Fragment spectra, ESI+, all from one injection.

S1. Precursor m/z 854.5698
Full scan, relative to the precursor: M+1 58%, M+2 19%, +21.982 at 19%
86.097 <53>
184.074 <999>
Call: [M+H]+ of PC 42:10, C50H80NO8P. Elutes at 7.0 min. CE 27.5.
Assigned peaks: m/z 86.097 C5H12N+ | m/z 184.074 C5H15NO4P+

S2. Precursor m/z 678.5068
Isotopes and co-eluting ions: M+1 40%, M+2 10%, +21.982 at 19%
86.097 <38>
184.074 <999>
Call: Likely formula C36H72NO8P ([M+H]+, ion C36H73NO8P+). Likely class: Glycerophospholipids. Elutes at 7.0 min. CE 27.5.
Assigned peaks: m/z 184.074 C5H15NO4P+

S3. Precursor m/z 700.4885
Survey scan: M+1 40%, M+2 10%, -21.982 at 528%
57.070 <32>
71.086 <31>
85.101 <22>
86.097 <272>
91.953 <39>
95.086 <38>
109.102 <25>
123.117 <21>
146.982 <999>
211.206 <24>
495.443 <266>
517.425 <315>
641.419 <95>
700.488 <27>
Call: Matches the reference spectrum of PC 28:0: C36H72NO8P, ion [M+Na]+. (phosphatidylcholine). Elutes at 7.1 min. CE 27.5.
Assigned peaks: m/z 57.070 C4H9+ | m/z 71.086 C5H11+ | m/z 85.101 C6H13+ | m/z 86.097 C5H12N+ | m/z 95.086 C7H11+ | m/z 109.102 C8H13+ | m/z 123.117 C9H15+ | m/z 146.982 C2H5NaO4P+ | m/z 211.206 C14H27O+ | m/z 700.488 C36H72NNaO8P+ precursor

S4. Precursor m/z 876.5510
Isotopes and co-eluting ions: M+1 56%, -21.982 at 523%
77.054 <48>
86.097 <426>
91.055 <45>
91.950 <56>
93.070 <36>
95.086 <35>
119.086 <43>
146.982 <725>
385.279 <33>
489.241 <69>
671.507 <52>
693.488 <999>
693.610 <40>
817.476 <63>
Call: Likely formula C50H80NO8P ([M+Na]+, ion C50H80NNaO8P+). Likely class: Glycerophospholipids. Elutes at 7.1 min. CE 27.5.
Assigned peaks: m/z 86.097 C5H12N+ | m/z 91.055 C7H7+ | m/z 119.086 C9H11+ | m/z 146.982 C2H5NaO4P+ | m/z 817.476 C47H71NaO8P+ (C3H9N lost)

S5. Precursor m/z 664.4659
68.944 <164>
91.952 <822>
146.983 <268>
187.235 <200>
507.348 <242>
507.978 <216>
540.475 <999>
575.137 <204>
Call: No confident match or formula. Elutes at 7.1 min. CE 27.5.

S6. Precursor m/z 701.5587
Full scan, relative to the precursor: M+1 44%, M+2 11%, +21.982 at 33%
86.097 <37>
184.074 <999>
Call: [M+H]+ of SM 34:2;O2, C39H77N2O6P. Elutes at 7.2 min. CE 27.5.
Assigned peaks: m/z 184.074 C5H15NO4P+

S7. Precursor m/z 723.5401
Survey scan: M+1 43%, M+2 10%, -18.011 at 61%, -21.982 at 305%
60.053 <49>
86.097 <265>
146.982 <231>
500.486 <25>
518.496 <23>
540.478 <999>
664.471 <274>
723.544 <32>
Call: [M+Na]+ of SM 34:2;O2, C39H77N2O6P. Elutes at 7.2 min. CE 27.5.
Assigned peaks: m/z 86.097 C5H12N+ | m/z 146.982 C2H5NaO4P+ | m/z 664.471 C36H68NNaO6P+ (C3H9N lost) | m/z 723.544 C39H77N2NaO6P+ precursor

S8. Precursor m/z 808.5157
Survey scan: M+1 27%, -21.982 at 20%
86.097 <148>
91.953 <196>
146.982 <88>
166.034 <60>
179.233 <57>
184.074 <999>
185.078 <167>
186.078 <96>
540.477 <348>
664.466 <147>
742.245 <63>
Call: [M+H]+ of PS 38:6, C44H74NO10P. Elutes at 7.2 min. CE 27.5.
Assigned peaks: m/z 86.097 C5H12N+ | m/z 184.074 C5H15NO4P+ | m/z 540.477 C36H62NO2+

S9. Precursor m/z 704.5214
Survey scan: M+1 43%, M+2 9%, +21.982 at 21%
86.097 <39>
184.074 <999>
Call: [M+H]+ of PC 30:1, C38H74NO8P. Elutes at 7.2 min. CE 27.5.
Assigned peaks: m/z 184.074 C5H15NO4P+

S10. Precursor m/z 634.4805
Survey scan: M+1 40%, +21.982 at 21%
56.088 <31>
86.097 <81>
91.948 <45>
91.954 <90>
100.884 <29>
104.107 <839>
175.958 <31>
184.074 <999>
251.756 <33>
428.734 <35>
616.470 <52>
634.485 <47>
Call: Likely formula C34H68NO7P ([M+H]+, ion C34H69NO7P+). Elutes at 7.2 min. CE 27.5.
Assigned peaks: m/z 86.097 C5H12N+ | m/z 104.107 C5H14NO+ | m/z 184.074 C5H15NO4P+ | m/z 616.470 C34H67NO6P+ (H2O lost) | m/z 634.485 C34H69NO7P+ precursor

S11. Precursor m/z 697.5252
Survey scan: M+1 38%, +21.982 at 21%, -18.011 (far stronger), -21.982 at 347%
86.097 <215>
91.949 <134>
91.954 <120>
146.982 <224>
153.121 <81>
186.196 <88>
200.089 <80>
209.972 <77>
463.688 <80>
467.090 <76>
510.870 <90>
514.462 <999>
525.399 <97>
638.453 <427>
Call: [M+Na]+ of SM 32:1;O2, C37H75N2O6P. Elutes at 7.2 min. CE 27.5.
Assigned peaks: m/z 86.097 C5H12N+ | m/z 146.982 C2H5NaO4P+ | m/z 638.453 C34H66NNaO6P+ (C3H9N lost)

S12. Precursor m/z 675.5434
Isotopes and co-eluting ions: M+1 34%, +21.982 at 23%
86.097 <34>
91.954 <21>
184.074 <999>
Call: Lipid: SM 32:1;O2 (C37H75N2O6P, [M+H]+). Elutes at 7.3 min. CE 27.5.
Assigned peaks: m/z 184.074 C5H15NO4P+

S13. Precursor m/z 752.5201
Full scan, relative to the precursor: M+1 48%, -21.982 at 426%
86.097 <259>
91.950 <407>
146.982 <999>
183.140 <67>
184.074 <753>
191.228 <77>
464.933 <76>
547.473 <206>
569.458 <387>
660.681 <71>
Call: Likely formula C40H76NO8P ([M+Na]+, ion C40H76NNaO8P+). Elutes at 7.3 min. CE 27.5.
Assigned peaks: m/z 86.097 C5H12N+ | m/z 146.982 C2H5NaO4P+

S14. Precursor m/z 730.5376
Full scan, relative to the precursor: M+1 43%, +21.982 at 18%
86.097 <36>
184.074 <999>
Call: Ion formula C40H77NO8P+; adduct and structure open. Likely class: Glycerophospholipids. Elutes at 7.3 min. CE 27.5.
Assigned peaks: m/z 184.074 C5H15NO4P+

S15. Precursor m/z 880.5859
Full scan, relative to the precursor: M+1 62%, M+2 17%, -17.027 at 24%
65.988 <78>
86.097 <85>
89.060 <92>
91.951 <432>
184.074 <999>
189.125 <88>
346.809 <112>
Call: Fragments are those of a phosphatidylcholine. Mass fits PC 44:11, C52H82NO8P, as [M+H]+. Elutes at 7.3 min. CE 27.5.
Assigned peaks: m/z 86.097 C5H12N+ | m/z 184.074 C5H15NO4P+

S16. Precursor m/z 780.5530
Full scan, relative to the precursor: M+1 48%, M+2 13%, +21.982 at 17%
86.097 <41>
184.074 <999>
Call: Likely formula C44H78NO8P ([M+H]+, ion C44H79NO8P+). Elutes at 7.3 min. CE 27.5.
Assigned peaks: m/z 86.097 C5H12N+ | m/z 184.074 C5H15NO4P+

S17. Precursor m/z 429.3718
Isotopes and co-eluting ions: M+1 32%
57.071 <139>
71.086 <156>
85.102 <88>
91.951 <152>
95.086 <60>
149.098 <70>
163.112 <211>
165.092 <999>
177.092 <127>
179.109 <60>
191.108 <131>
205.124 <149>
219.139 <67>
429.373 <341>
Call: Ion formula C29H49O2+; adduct and structure open. Likely class: Prenol lipids. Elutes at 7.3 min. CE 27.5.
Assigned peaks: m/z 57.071 C4H9+ | m/z 71.086 C5H11+ | m/z 85.102 C6H13+ | m/z 95.086 C7H11+ | m/z 163.112 C11H15O+ | m/z 165.092 C10H13O2+ | m/z 177.092 C11H13O2+ | m/z 191.108 C12H15O2+ | m/z 205.124 C13H17O2+ | m/z 219.139 C14H19O2+ | m/z 429.373 C29H49O2+ precursor
Candidates, with the chance of each: Cc1c(C)c2c(c(C)c1O)C=CC(C)(CCCC(C)CCCC(C)CCCC(C)C)O2 as [M+H]+: 0.12 | Tocopherylquinone, CC1=C(C)C(=O)C(CCC(C)(O)CCCC(C)CCCC(C)CCCC(C)C)=C(C)C1=O as [M+H-H2O]+: 0.09 | Cc1c(C)c2c(c(C)c1O)CCC(C)(CCCC(C)CCCC(C)CCCC(C)(C)O)O2 as [M+H-H2O]+: 0.04 | 13-hydroxy-alpha-tocopherol, Cc1c(C)c2c(c(C)c1O)CCC(C)(CCCC(C)CCCC(C)CCCC(C)CO)O2 as [M+H-H2O]+: 0.03 | other: 0.72

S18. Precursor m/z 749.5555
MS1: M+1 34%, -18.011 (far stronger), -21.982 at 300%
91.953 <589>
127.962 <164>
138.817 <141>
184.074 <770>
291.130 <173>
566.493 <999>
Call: [M+Na]+ of SM 36:3;O2, C41H79N2O6P. Elutes at 7.3 min. CE 27.5.

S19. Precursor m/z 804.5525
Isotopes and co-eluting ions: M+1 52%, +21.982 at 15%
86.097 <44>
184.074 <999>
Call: PC 38:7, C46H78NO8P, [M+H]+; phosphatidylcholine by its class-specific fragments. Elutes at 7.4 min. CE 27.5.
Assigned peaks: m/z 86.097 C5H12N+ | m/z 184.074 C5H15NO4P+

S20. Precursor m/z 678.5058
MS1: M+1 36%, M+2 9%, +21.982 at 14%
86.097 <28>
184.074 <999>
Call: Likely formula C36H72NO8P ([M+H]+, ion C36H73NO8P+). Likely class: Glycerophospholipids. Elutes at 7.4 min. CE 27.5.
Assigned peaks: m/z 184.074 C5H15NO4P+

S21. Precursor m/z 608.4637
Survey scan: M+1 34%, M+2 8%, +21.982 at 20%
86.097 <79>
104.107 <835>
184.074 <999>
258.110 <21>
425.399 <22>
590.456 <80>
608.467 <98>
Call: LPC 24:0, C32H66NO7P, [M+H]+; lysophosphatidylcholine by its class-specific fragments. The spectrum gives chain length, not branching or attachment site. Elutes at 7.4 min. CE 27.5.
Assigned peaks: m/z 86.097 C5H12N+ | m/z 104.107 C5H14NO+ | m/z 184.074 C5H15NO4P+ | m/z 590.456 C32H65NO6P+ (H2O lost) | m/z 608.467 C32H67NO7P+ precursor

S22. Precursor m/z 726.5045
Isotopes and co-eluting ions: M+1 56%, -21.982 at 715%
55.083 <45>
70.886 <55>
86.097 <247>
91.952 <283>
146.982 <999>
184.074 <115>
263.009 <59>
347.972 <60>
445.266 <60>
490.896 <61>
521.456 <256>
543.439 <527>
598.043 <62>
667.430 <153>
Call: [M+Na]+ of PC 30:1, C38H74NO8P. Elutes at 7.5 min. CE 27.5.
Assigned peaks: m/z 86.097 C5H12N+ | m/z 146.982 C2H5NaO4P+ | m/z 667.430 C35H65NaO8P+ (C3H9N lost)

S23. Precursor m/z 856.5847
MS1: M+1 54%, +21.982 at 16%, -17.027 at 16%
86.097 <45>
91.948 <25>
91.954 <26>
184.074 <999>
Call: Lipid: PC 42:9 (C50H82NO8P, [M+H]+). Sum composition; the individual chains are not resolved. Elutes at 7.5 min. CE 27.5.
Assigned peaks: m/z 86.097 C5H12N+ | m/z 184.074 C5H15NO4P+

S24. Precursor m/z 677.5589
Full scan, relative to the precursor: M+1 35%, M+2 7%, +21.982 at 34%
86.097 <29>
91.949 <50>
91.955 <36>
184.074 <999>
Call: [M+H]+ of SM 32:0;O2, C37H77N2O6P (rule-based lipid annotation). Sum composition; the individual chains are not resolved. Elutes at 7.5 min. CE 27.5.
Assigned peaks: m/z 184.074 C5H15NO4P+

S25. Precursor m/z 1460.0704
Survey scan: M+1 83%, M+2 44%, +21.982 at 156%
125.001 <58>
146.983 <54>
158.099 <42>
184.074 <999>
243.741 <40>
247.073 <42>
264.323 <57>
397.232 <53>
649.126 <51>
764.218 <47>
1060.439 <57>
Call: [2M+H]+ of PC 32:2, C40H76NO8P. Another ion of the same compound would help confirm this. Elutes at 7.6 min. CE 27.5.
Assigned peaks: m/z 125.001 C2H6O4P+ | m/z 184.074 C5H15NO4P+

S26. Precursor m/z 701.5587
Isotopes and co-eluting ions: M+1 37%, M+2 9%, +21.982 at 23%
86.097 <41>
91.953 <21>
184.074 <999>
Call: [M+H]+ of SM 34:2;O2, C39H77N2O6P (rule-based lipid annotation). Elutes at 7.6 min. CE 27.5.
Assigned peaks: m/z 86.097 C5H12N+ | m/z 184.074 C5H15NO4P+

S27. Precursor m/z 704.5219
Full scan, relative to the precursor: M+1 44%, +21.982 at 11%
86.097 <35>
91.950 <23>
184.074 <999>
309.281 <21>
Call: Likely formula C38H74NO8P ([M+H]+, ion C38H75NO8P+). Likely class: Glycerophospholipids. Elutes at 7.6 min. CE 27.5.
Assigned peaks: m/z 184.074 C5H15NO4P+

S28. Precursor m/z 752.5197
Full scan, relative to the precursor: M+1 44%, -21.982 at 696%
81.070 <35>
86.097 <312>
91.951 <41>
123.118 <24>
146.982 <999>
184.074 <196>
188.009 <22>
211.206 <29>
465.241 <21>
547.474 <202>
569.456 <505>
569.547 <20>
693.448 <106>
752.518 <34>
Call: Likely formula C40H76NO8P ([M+Na]+, ion C40H76NNaO8P+). Elutes at 7.6 min. CE 27.5.
Assigned peaks: m/z 86.097 C5H12N+ | m/z 146.982 C2H5NaO4P+ | m/z 693.448 C37H67NaO8P+ (C3H9N lost) | m/z 752.518 C40H76NNaO8P+ precursor

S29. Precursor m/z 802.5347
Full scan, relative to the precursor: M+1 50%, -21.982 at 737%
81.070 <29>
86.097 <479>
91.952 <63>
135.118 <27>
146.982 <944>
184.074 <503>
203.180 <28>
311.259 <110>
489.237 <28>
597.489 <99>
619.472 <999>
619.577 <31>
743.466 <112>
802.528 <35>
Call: [M+Na]+ of PC 36:5, C44H78NO8P. Elutes at 7.6 min. CE 27.5.
Assigned peaks: m/z 86.097 C5H12N+ | m/z 146.982 C2H5NaO4P+ | m/z 311.259 C19H35O3+ | m/z 743.466 C41H69NaO8P+ (C3H9N lost)

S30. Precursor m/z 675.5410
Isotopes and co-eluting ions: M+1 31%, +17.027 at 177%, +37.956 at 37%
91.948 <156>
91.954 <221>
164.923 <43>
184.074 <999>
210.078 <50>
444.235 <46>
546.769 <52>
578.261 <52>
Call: Fragments are those of a sphingomyelin. Mass fits SM 32:1;O2, C37H75N2O6P, as [M+H]+. Elutes at 7.6 min. CE 27.5.
Assigned peaks: m/z 184.074 C5H15NO4P+

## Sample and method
Acquired on: Thermo Q Exactive Orbitrap
Run type: pooled QC
This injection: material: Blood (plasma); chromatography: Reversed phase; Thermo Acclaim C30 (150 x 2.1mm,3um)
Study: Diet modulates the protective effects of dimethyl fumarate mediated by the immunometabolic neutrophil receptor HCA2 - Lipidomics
